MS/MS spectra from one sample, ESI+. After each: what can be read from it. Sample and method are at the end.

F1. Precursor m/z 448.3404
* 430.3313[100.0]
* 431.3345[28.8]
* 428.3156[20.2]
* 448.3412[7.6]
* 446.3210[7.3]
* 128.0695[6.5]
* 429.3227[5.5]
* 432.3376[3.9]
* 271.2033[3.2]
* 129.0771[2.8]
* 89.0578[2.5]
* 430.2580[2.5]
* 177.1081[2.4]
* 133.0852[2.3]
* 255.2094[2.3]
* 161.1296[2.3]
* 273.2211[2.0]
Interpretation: Ion formula C27H46NO4+; adduct and structure open. Class: Steroids and steroid derivatives. RT 235 s.
Fragment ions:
  m/z 128.0695 C6H10NO2+
  m/z 430.3313 C27H44NO3+ (H2O lost)
  m/z 448.3412 precursor

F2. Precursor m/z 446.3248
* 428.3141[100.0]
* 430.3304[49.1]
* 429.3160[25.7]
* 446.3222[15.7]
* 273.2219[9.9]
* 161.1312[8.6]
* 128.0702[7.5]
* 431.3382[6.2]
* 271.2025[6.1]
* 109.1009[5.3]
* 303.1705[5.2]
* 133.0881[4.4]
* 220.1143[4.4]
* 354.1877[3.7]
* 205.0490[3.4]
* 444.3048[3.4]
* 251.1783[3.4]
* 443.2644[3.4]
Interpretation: Ion formula C27H44NO4+; adduct and structure open. Class: Steroids and steroid derivatives. RT 237 s.
Fragment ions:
  m/z 109.1009 C8H13+
  m/z 128.0702 C6H10NO2+
  m/z 161.1312 C12H17+
  m/z 271.2025 C19H27O+
  m/z 273.2219 C19H29O+
  m/z 428.3141 C27H42NO3+ (H2O lost)
  m/z 446.3222 precursor

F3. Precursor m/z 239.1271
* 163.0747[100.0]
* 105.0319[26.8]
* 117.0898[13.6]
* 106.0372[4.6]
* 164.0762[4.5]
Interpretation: C13H19O4+; most likely C13H18O4 as [M+H]+. No structure assigned. Class: Benzene and substituted derivatives. RT 246 s.
Fragment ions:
  m/z 105.0319 C7H5O+
  m/z 117.0898 C6H13O2+
  m/z 163.0747 C10H11O2+ (C3H8O2 lost)
Ranked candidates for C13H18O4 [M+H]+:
  0.30 1-(2-hydroxypropoxy)propan-2-yl benzoate, CC(O)COCC(C)OC(=O)c1ccccc1
  0.12 3-(3-hydroxypropoxy)propyl benzoate, O=C(OCCCOCCCO)c1ccccc1
  0.06 2-(2-hydroxypropoxy)propyl benzoate, CC(O)COC(C)COC(=O)c1ccccc1
  0.06 1-(1-hydroxypropan-2-yloxy)propan-2-yl benzoate, CC(CO)OCC(C)OC(=O)c1ccccc1
  0.03 2-(1-hydroxypropan-2-yloxy)propyl benzoate, CC(CO)OC(C)COC(=O)c1ccccc1
  0.43 something else

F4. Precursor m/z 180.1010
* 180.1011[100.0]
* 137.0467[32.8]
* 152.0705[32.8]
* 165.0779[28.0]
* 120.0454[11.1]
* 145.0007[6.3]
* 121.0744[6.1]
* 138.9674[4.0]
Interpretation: Ion formula C10H14NO2+; adduct and structure open. May be an in-source fragment. RT 257 s.
Fragment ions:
  m/z 152.0705 C8H10NO2+ (C2H4 lost)
  m/z 180.1011 precursor

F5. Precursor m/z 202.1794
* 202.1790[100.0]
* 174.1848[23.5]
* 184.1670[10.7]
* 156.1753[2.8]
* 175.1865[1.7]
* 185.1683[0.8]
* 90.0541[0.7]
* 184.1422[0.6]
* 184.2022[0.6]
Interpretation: Ion formula C11H24NO2+; adduct and structure open. RT 260 s.
Fragment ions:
  m/z 174.1848 C10H24NO+ (CO lost)
  m/z 184.1670 C11H22NO+ (H2O lost)
  m/z 202.1790 precursor

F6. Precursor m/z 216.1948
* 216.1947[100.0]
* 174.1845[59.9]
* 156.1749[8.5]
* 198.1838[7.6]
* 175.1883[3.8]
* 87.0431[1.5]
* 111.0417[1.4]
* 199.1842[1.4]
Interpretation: C12H26NO2+; most likely C12H25NO2 as [M+H]+. No structure assigned. Class: Carboxylic acids and derivatives. RT 268 s.
Fragment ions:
  m/z 156.1749 C10H22N+ (C2H4O2 lost)
  m/z 174.1845 C10H24NO+ (C2H2O lost)
  m/z 198.1838 C12H24NO+ (H2O lost)
  m/z 216.1947 precursor
Ranked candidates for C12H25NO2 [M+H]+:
  0.20 CCCCCCCCN(CCO)C(C)=O (in silico)
  0.80 something else

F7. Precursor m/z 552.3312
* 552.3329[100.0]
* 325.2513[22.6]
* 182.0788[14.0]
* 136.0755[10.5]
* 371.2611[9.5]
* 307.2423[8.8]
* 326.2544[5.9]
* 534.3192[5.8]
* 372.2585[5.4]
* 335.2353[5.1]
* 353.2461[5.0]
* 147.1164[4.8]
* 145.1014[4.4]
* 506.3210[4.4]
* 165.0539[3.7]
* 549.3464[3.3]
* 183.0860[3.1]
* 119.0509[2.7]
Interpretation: C33H46NO6+; most likely C33H45NO6 as [M+H]+. No structure assigned. Class: Steroids and steroid derivatives. RT 289 s.
Fragment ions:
  m/z 136.0755 C8H10NO+
  m/z 145.1014 C11H13+
  m/z 147.1164 C11H15+
  m/z 165.0539 C9H9O3+
  m/z 182.0788 C9H12NO3+
  m/z 183.0860 C6H15O6+
  m/z 307.2423 C23H31+
  m/z 325.2513 C23H33O+
  m/z 335.2353 C24H31O+
  m/z 353.2461 C24H33O2+
  m/z 506.3210 C32H44NO4+ (CH2O2 lost)
  m/z 534.3192 C33H44NO5+ (H2O lost)
  m/z 552.3329 precursor
Ranked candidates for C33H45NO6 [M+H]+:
  0.18 CC(CCC(=O)NC(Cc1ccc(O)cc1)C(=O)O)C1CCC2C3CCC4CC(=O)CCC4(C)C3CC(=O)C12C (in silico)
  0.82 something else

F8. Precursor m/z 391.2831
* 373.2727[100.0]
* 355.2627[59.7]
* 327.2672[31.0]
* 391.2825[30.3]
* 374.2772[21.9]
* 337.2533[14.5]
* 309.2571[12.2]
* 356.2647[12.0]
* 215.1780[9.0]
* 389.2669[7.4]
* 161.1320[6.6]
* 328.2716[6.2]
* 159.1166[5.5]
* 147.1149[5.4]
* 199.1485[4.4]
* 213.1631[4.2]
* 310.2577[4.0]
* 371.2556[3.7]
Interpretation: Ion formula C24H39O4+; adduct and structure open. Class: Steroids and steroid derivatives. RT 294 s.
Fragment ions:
  m/z 147.1149 C11H15+
  m/z 159.1166 C12H15+
  m/z 161.1320 C12H17+
  m/z 199.1485 C15H19+
  m/z 213.1631 C16H21+
  m/z 215.1780 C16H23+
  m/z 309.2571 C23H33+ (CH6O4 lost)
  m/z 327.2672 C23H35O+ (CH2O2 + H2O lost)
  m/z 337.2533 C24H33O+ (3 H2O lost)
  m/z 355.2627 C24H35O2+ (2 H2O lost)
  m/z 373.2727 C24H37O3+ (H2O lost)
  m/z 391.2825 precursor

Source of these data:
Organism or sample type: Homo sapiens
Acquired on: maXis impact HD
Study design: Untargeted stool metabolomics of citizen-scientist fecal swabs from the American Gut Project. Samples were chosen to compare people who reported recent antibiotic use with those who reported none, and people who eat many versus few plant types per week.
Extract: 90% ethanol-water
Material: stool (fecal swab)
Method: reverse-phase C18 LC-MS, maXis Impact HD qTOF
Data set: American Gut Phase 1 - Metabolomics
